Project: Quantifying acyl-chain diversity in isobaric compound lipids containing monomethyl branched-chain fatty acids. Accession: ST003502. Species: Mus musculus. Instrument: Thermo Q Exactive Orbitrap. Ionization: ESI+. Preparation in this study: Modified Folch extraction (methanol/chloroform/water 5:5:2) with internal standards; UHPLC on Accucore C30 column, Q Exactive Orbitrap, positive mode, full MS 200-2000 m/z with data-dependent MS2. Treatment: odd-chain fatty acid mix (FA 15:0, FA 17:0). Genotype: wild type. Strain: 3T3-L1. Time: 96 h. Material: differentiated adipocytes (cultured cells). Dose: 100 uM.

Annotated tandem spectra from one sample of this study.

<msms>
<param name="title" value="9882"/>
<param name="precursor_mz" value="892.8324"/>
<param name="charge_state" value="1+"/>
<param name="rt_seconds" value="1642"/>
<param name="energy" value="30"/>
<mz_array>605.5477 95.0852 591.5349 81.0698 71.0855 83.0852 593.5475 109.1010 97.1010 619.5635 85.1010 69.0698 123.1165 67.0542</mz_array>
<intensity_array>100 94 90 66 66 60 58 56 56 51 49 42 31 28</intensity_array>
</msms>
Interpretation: Level 3: TG 53:1 | C56H106O6 | [M+NH4]+.
Fragment ions: 67.0542: C5H7+; 69.0698: C5H9+; 71.0855: C5H11+; 81.0698: C6H9+; 83.0852: C6H11+; 85.1010: C6H13+; 95.0852: C7H11+; 97.1010: C7H13+; 109.1010: C8H13+; 123.1165: C9H15+; 591.5349: C38H71O4+; 593.5475: C38H73O4+; 605.5477: C39H73O4+; 619.5635: C40H75O4+

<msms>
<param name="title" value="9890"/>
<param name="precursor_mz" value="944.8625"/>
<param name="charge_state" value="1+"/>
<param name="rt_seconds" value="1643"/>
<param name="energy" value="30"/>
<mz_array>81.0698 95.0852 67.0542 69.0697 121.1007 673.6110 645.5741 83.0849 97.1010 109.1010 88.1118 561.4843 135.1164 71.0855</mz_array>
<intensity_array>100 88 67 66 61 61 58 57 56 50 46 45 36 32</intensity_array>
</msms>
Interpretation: The ion is C60H114NO6+. Likely class: Glycerolipids. Estimated probability 0.99.
Fragment ions: 67.0542: C5H7+; 69.0697: C5H9+; 71.0855: C5H11+; 81.0698: C6H9+; 83.0849: C6H11+; 95.0852: C7H11+; 97.1010: C7H13+; 109.1010: C8H13+; 121.1007: C9H13+; 135.1164: C10H15+; 673.6110: C44H81O4+

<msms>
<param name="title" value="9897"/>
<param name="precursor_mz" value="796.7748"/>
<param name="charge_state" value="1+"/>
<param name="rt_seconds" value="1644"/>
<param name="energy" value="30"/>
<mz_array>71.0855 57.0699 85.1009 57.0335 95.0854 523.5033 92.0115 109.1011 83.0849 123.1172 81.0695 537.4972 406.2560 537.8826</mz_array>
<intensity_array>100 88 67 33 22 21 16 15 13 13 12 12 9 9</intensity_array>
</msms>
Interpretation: Likely formula C50H98O5 ([M+NH4]+, ion C50H102NO5+). Likely class: Glycerolipids. Estimated probability 0.99.
Fragment ions: 57.0335: C3H5O+; 57.0699: C4H9+; 71.0855: C5H11+; 81.0695: C6H9+; 83.0849: C6H11+; 85.1009: C6H13+; 95.0854: C7H11+; 109.1011: C8H13+; 123.1172: C9H15+

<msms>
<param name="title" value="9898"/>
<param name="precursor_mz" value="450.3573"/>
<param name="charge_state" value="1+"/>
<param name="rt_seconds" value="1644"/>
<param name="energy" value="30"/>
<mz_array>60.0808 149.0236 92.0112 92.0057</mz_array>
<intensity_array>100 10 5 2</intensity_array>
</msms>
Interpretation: The ion is C27H48NO4+. Estimated probability 0.97.
Fragment ions: 60.0808: C3H10N+; 149.0236: C8H5O3+

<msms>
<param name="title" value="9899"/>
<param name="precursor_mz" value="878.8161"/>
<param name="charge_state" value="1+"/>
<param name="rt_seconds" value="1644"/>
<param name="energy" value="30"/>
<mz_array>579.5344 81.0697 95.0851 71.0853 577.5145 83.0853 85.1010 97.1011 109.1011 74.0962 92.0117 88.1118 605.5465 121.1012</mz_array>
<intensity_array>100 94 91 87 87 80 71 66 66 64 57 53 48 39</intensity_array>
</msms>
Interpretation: The ion is C55H108NO6+. Estimated probability 0.99.
Fragment ions: 71.0853: C5H11+; 81.0697: C6H9+; 83.0853: C6H11+; 85.1010: C6H13+; 95.0851: C7H11+; 97.1011: C7H13+; 109.1011: C8H13+; 121.1012: C9H13+; 579.5344: C37H71O4+

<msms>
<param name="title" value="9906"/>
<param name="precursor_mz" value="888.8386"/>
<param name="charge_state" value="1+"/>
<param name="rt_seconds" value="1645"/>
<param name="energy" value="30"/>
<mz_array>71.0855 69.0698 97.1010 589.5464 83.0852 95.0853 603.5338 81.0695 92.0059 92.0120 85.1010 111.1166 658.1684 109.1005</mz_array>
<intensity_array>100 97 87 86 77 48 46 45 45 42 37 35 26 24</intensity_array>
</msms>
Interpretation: The ion is C57H110NO5+. Likely class: Glycerolipids. Estimated probability 0.99.
Fragment ions: 69.0698: C5H9+; 71.0855: C5H11+; 81.0695: C6H9+; 83.0852: C6H11+; 85.1010: C6H13+; 95.0853: C7H11+; 97.1010: C7H13+; 109.1005: C8H13+; 111.1166: C8H15+; 603.5338: C39H71O4+

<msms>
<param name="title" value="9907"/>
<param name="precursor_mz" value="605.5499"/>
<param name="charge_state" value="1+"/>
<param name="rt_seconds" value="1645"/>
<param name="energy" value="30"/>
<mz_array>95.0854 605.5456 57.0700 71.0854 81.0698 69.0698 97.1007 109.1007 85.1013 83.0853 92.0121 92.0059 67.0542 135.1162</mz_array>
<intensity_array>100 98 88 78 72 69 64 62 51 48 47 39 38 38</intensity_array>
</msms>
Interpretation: The ion is C39H73O4+. Likely class: Glycerolipids. Estimated probability 0.99.
Fragment ions: 57.0700: C4H9+; 67.0542: C5H7+; 69.0698: C5H9+; 71.0854: C5H11+; 81.0698: C6H9+; 83.0853: C6H11+; 85.1013: C6H13+; 95.0854: C7H11+; 97.1007: C7H13+; 109.1007: C8H13+; 135.1162: C10H15+; 605.5456: C39H73O4+ (precursor)

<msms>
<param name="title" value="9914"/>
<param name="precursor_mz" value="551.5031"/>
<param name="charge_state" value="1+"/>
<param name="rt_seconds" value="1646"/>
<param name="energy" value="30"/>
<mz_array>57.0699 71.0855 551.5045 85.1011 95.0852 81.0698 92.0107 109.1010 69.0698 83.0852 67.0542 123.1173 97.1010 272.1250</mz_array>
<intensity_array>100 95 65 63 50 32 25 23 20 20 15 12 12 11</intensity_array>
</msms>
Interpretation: The ion is C35H67O4+. Likely class: Glycerolipids. Estimated probability 1.00.
Fragment ions: 57.0699: C4H9+; 67.0542: C5H7+; 69.0698: C5H9+; 71.0855: C5H11+; 81.0698: C6H9+; 83.0852: C6H11+; 85.1011: C6H13+; 95.0852: C7H11+; 97.1010: C7H13+; 109.1010: C8H13+; 123.1173: C9H15+; 551.5045: C35H67O4+ (precursor)

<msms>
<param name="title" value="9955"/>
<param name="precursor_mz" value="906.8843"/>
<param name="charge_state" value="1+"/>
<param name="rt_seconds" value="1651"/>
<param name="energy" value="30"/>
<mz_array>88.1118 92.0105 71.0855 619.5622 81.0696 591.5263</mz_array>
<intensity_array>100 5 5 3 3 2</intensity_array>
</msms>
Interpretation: Unassigned.

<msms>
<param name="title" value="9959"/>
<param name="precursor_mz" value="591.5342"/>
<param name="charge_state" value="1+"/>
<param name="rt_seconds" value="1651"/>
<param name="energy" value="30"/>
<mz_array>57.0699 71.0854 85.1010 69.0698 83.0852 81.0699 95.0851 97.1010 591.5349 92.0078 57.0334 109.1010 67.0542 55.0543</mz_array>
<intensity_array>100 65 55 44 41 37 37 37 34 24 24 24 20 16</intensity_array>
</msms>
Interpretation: Likely formula C38H72O5 ([M+H-H2O]+, ion C38H71O4+). Likely class: Glycerolipids. Estimated probability 0.94.
Fragment ions: 55.0543: C4H7+; 57.0334: C3H5O+; 57.0699: C4H9+; 67.0542: C5H7+; 69.0698: C5H9+; 71.0854: C5H11+; 81.0699: C6H9+; 83.0852: C6H11+; 85.1010: C6H13+; 95.0851: C7H11+; 97.1010: C7H13+; 109.1010: C8H13+; 591.5349: C38H71O4+ (precursor)

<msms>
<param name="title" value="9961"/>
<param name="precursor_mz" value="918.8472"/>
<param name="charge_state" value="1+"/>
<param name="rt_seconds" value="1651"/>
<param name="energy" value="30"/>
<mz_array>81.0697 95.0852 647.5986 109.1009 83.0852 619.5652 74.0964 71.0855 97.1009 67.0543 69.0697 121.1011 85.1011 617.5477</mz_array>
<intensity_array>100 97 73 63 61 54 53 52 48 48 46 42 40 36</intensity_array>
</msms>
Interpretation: The ion is C58H112NO6+. Likely class: Glycerolipids. Estimated probability 1.00.
Fragment ions: 67.0543: C5H7+; 69.0697: C5H9+; 71.0855: C5H11+; 81.0697: C6H9+; 83.0852: C6H11+; 85.1011: C6H13+; 95.0852: C7H11+; 97.1009: C7H13+; 109.1009: C8H13+; 121.1011: C9H13+; 617.5477: C40H73O4+; 619.5652: C40H75O4+

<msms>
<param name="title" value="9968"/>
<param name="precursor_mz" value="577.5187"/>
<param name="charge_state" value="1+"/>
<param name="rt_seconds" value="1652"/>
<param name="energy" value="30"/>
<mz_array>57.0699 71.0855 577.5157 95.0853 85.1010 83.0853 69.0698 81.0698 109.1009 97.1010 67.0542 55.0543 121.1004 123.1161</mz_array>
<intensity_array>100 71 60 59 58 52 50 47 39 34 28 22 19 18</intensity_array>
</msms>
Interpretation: The ion is C37H69O4+. Estimated probability 1.00.
Fragment ions: 55.0543: C4H7+; 57.0699: C4H9+; 67.0542: C5H7+; 69.0698: C5H9+; 71.0855: C5H11+; 81.0698: C6H9+; 83.0853: C6H11+; 85.1010: C6H13+; 95.0853: C7H11+; 97.1010: C7H13+; 109.1009: C8H13+; 121.1004: C9H13+; 123.1161: C9H15+; 577.5157: C37H69O4+ (precursor)

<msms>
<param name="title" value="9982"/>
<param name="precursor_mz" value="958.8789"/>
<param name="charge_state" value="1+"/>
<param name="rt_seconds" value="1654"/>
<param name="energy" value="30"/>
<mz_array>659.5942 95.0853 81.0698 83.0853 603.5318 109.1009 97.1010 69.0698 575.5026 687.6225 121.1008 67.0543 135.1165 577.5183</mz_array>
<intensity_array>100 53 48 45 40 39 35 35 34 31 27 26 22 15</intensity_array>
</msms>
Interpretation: Level 3: TG 58:3 | C61H112O6 | [M+NH4]+.
Fragment ions: 67.0543: C5H7+; 69.0698: C5H9+; 81.0698: C6H9+; 83.0853: C6H11+; 95.0853: C7H11+; 97.1010: C7H13+; 109.1009: C8H13+; 121.1008: C9H13+; 135.1165: C10H15+; 575.5026: C37H67O4+; 577.5183: C37H69O4+; 603.5318: C39H71O4+; 659.5942: C43H79O4+

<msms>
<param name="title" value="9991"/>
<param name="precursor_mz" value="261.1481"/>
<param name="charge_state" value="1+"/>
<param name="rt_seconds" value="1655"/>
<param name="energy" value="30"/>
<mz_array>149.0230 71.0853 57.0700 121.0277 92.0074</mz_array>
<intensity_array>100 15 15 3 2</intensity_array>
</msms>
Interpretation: The ion is C16H21O3+. Likely class: Benzene and substituted derivatives. Estimated probability 1.00.
Fragment ions: 57.0700: C4H9+; 71.0853: C5H11+; 149.0230: C8H5O3+

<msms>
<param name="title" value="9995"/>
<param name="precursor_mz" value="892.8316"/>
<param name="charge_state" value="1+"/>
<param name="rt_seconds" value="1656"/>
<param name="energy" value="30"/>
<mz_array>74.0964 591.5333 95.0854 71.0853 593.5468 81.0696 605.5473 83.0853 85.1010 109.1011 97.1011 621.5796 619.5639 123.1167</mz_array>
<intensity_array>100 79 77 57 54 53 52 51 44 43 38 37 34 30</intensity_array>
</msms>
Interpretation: The ion is C56H110NO6+. Likely class: Glycerolipids. Estimated probability 0.99.
Fragment ions: 71.0853: C5H11+; 81.0696: C6H9+; 83.0853: C6H11+; 85.1010: C6H13+; 95.0854: C7H11+; 97.1011: C7H13+; 109.1011: C8H13+; 123.1167: C9H15+; 591.5333: C38H71O4+; 593.5468: C38H73O4+; 605.5473: C39H73O4+; 619.5639: C40H75O4+; 621.5796: C40H77O4+

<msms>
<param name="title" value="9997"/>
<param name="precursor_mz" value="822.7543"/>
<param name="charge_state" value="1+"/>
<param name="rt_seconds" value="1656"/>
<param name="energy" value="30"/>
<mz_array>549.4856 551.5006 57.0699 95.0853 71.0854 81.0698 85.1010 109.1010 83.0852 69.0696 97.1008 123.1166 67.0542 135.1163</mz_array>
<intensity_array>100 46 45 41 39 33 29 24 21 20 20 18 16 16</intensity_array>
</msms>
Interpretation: Level 3: TG 48:1 | C51H96O6 | [M+NH4]+. Sum composition; the individual chains are not resolved.
Fragment ions: 57.0699: C4H9+; 67.0542: C5H7+; 69.0696: C5H9+; 71.0854: C5H11+; 81.0698: C6H9+; 83.0852: C6H11+; 85.1010: C6H13+; 95.0853: C7H11+; 97.1008: C7H13+; 109.1010: C8H13+; 123.1166: C9H15+; 135.1163: C10H15+; 549.4856: C35H65O4+; 551.5006: C35H67O4+

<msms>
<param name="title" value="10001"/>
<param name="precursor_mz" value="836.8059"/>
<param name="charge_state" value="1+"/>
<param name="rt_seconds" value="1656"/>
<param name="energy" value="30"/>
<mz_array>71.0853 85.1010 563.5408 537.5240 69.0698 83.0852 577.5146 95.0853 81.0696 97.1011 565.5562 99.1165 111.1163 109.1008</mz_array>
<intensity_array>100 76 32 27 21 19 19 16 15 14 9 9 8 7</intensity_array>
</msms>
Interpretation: Likely formula C53H102O5 ([M+NH4]+, ion C53H106NO5+). Estimated probability 0.98.
Fragment ions: 69.0698: C5H9+; 71.0853: C5H11+; 81.0696: C6H9+; 83.0852: C6H11+; 85.1010: C6H13+; 95.0853: C7H11+; 97.1011: C7H13+; 99.1165: C7H15+; 109.1008: C8H13+; 111.1163: C8H15+; 537.5240: C35H69O3+

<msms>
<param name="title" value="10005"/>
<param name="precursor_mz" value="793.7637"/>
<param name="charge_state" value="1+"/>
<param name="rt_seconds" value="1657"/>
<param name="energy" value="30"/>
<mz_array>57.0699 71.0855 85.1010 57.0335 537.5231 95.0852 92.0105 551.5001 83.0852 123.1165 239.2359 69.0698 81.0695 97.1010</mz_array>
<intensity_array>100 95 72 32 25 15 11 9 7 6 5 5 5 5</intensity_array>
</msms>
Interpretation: Likely formula C51H100O5 ([M+H]+, ion C51H101O5+). Likely class: Glycerolipids. Estimated probability 0.93.
Fragment ions: 57.0335: C3H5O+; 57.0699: C4H9+; 69.0698: C5H9+; 71.0855: C5H11+; 81.0695: C6H9+; 83.0852: C6H11+; 85.1010: C6H13+; 95.0852: C7H11+; 97.1010: C7H13+; 123.1165: C9H15+; 239.2359: C16H31O+; 537.5231: C35H69O3+

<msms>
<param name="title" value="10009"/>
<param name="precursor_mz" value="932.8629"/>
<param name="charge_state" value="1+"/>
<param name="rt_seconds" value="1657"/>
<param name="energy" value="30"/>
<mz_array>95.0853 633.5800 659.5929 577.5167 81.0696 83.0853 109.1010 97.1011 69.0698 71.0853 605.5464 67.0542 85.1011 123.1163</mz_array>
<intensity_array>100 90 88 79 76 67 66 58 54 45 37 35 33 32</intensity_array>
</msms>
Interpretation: The ion is C59H114NO6+. Likely class: Glycerolipids. Estimated probability 1.00.
Fragment ions: 67.0542: C5H7+; 69.0698: C5H9+; 71.0853: C5H11+; 81.0696: C6H9+; 83.0853: C6H11+; 85.1011: C6H13+; 95.0853: C7H11+; 97.1011: C7H13+; 109.1010: C8H13+; 123.1163: C9H15+; 577.5167: C37H69O4+; 633.5800: C41H77O4+

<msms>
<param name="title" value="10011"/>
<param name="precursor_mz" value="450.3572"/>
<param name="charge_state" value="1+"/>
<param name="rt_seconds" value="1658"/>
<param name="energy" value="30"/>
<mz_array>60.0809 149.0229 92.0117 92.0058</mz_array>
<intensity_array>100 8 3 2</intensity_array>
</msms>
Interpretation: The ion is C27H48NO4+. Estimated probability 0.97.
Fragment ions: 60.0809: C3H10N+; 149.0229: C8H5O3+

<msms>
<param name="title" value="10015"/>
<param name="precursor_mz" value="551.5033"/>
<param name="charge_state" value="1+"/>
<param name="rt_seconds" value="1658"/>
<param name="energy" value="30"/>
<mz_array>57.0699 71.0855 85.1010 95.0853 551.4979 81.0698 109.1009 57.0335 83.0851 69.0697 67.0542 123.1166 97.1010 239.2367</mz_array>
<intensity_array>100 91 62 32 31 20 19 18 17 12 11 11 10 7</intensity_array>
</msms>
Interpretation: The ion is C35H67O4+. Likely class: Glycerolipids. Estimated probability 1.00.
Fragment ions: 57.0335: C3H5O+; 57.0699: C4H9+; 67.0542: C5H7+; 69.0697: C5H9+; 71.0855: C5H11+; 81.0698: C6H9+; 83.0851: C6H11+; 85.1010: C6H13+; 95.0853: C7H11+; 97.1010: C7H13+; 109.1009: C8H13+; 123.1166: C9H15+; 239.2367: C16H31O+; 551.4979: C35H67O4+ (precursor)

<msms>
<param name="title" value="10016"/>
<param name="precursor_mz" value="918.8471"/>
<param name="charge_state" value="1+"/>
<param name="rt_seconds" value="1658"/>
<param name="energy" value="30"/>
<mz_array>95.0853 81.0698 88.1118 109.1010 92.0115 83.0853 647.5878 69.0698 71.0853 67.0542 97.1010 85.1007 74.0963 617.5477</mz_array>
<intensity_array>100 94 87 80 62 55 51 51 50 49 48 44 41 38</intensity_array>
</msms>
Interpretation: The ion is C58H112NO6+. Likely class: Glycerolipids. Estimated probability 0.98.
Fragment ions: 67.0542: C5H7+; 69.0698: C5H9+; 71.0853: C5H11+; 81.0698: C6H9+; 83.0853: C6H11+; 85.1007: C6H13+; 95.0853: C7H11+; 97.1010: C7H13+; 109.1010: C8H13+; 617.5477: C40H73O4+

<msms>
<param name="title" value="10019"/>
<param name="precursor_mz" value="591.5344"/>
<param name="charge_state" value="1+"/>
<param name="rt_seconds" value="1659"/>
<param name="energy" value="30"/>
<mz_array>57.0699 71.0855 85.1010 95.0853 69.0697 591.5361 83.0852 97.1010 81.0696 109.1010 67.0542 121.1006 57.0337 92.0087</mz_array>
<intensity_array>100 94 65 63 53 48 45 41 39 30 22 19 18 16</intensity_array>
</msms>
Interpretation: The ion is C38H71O4+. Likely class: Glycerolipids. Estimated probability 1.00.
Fragment ions: 57.0337: C3H5O+; 57.0699: C4H9+; 67.0542: C5H7+; 69.0697: C5H9+; 71.0855: C5H11+; 81.0696: C6H9+; 83.0852: C6H11+; 85.1010: C6H13+; 95.0853: C7H11+; 97.1010: C7H13+; 109.1010: C8H13+; 121.1006: C9H13+; 591.5361: C38H71O4+ (precursor)

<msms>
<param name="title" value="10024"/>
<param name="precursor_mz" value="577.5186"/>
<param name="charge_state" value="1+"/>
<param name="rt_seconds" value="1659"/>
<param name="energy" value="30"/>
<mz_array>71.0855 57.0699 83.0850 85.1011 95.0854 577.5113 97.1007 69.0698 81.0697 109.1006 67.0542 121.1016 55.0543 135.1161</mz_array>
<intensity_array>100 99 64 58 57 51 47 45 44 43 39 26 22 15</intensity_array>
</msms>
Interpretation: Unassigned.

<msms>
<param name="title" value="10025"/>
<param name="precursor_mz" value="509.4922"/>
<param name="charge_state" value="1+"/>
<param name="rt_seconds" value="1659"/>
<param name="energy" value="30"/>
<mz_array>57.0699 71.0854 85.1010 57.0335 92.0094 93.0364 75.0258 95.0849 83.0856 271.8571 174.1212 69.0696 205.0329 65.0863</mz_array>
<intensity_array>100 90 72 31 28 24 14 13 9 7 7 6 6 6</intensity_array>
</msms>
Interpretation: Ion formula probably C33H65O3+. Estimated probability 0.80.
Fragment ions: 57.0335: C3H5O+; 57.0699: C4H9+; 69.0696: C5H9+; 71.0854: C5H11+; 83.0856: C6H11+; 85.1010: C6H13+; 95.0849: C7H11+

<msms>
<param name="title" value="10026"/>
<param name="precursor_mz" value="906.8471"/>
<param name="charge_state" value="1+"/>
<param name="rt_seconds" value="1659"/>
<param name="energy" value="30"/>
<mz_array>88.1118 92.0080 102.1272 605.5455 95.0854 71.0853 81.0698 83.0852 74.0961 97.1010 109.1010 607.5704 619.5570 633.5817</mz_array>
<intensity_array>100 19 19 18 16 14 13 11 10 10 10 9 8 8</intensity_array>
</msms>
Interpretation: The ion is C57H112NO6+. Estimated probability 1.00.
Fragment ions: 71.0853: C5H11+; 81.0698: C6H9+; 83.0852: C6H11+; 95.0854: C7H11+; 97.1010: C7H13+; 109.1010: C8H13+; 633.5817: C41H77O4+

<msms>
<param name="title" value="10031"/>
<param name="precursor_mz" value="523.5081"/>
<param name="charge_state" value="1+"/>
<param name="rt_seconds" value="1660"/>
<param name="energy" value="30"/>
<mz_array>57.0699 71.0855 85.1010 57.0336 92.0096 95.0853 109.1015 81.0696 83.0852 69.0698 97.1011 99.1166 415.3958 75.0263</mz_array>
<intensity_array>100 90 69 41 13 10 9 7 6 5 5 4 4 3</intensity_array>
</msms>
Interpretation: Ion formula probably C34H67O3+. Estimated probability 0.62.
Fragment ions: 57.0336: C3H5O+; 57.0699: C4H9+; 69.0698: C5H9+; 71.0855: C5H11+; 81.0696: C6H9+; 83.0852: C6H11+; 85.1010: C6H13+; 95.0853: C7H11+; 97.1011: C7H13+; 109.1015: C8H13+

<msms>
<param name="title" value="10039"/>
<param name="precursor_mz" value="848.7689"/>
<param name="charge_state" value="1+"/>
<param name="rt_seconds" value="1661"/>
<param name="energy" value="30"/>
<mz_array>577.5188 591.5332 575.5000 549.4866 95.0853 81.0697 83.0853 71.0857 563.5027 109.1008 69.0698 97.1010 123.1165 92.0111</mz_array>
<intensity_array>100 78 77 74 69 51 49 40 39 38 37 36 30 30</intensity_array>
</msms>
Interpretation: triacylglycerol; TG 50:2; C53H98O6; [M+NH4]+. Only the total of carbons and double bonds is known.
Fragment ions: 69.0698: C5H9+; 71.0857: C5H11+; 81.0697: C6H9+; 83.0853: C6H11+; 95.0853: C7H11+; 97.1010: C7H13+; 109.1008: C8H13+; 123.1165: C9H15+; 549.4866: C35H65O4+; 563.5027: C36H67O4+; 575.5000: C37H67O4+; 577.5188: C37H69O4+; 591.5332: C38H71O4+

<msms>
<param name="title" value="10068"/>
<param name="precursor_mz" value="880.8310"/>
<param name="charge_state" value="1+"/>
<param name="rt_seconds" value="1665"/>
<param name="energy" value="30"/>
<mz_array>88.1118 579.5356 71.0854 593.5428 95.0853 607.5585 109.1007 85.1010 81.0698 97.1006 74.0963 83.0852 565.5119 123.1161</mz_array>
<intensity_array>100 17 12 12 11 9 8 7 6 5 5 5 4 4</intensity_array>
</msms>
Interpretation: The ion is C55H110NO6+. Likely class: Glycerolipids. Estimated probability 0.99.
Fragment ions: 71.0854: C5H11+; 81.0698: C6H9+; 83.0852: C6H11+; 85.1010: C6H13+; 95.0853: C7H11+; 97.1006: C7H13+; 109.1007: C8H13+; 123.1161: C9H15+

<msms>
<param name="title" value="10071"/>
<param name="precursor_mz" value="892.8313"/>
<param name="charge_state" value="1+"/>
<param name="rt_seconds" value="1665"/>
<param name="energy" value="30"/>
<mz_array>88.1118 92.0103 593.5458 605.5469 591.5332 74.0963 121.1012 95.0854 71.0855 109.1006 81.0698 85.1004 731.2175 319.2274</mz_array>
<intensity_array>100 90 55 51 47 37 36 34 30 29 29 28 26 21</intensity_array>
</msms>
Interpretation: The ion is C56H110NO6+. Likely class: Glycerolipids. Estimated probability 1.00.
Fragment ions: 71.0855: C5H11+; 81.0698: C6H9+; 85.1004: C6H13+; 95.0854: C7H11+; 109.1006: C8H13+; 121.1012: C9H13+; 591.5332: C38H71O4+; 605.5469: C39H73O4+

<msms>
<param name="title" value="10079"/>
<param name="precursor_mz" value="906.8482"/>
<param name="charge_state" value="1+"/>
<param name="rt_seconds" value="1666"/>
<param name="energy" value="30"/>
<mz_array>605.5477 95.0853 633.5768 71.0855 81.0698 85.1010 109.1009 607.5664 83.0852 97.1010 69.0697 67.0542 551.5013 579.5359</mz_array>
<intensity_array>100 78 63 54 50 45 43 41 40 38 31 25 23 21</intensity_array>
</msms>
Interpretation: Lipid: TG 54:1 (C57H108O6, [M+NH4]+). Sum composition; the individual chains are not resolved.
Fragment ions: 67.0542: C5H7+; 69.0697: C5H9+; 71.0855: C5H11+; 81.0698: C6H9+; 83.0852: C6H11+; 85.1010: C6H13+; 95.0853: C7H11+; 97.1010: C7H13+; 109.1009: C8H13+; 551.5013: C35H67O4+; 605.5477: C39H73O4+; 607.5664: C39H75O4+

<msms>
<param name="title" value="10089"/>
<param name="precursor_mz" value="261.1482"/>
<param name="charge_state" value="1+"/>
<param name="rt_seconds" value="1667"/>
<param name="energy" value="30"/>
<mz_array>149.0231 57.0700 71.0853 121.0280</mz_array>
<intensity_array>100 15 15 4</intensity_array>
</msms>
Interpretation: The ion is C16H21O3+. Estimated probability 1.00.
Fragment ions: 57.0700: C4H9+; 71.0853: C5H11+; 149.0231: C8H5O3+

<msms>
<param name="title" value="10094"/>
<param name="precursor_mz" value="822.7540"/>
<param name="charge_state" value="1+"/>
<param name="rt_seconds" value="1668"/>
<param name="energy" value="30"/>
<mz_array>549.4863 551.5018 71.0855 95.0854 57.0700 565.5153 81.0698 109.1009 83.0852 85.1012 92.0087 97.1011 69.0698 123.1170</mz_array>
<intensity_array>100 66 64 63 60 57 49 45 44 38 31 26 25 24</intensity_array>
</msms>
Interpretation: triacylglycerol; TG 48:1; C51H96O6; [M+NH4]+.
Fragment ions: 57.0700: C4H9+; 69.0698: C5H9+; 71.0855: C5H11+; 81.0698: C6H9+; 83.0852: C6H11+; 85.1012: C6H13+; 95.0854: C7H11+; 97.1011: C7H13+; 109.1009: C8H13+; 123.1170: C9H15+; 549.4863: C35H65O4+; 551.5018: C35H67O4+
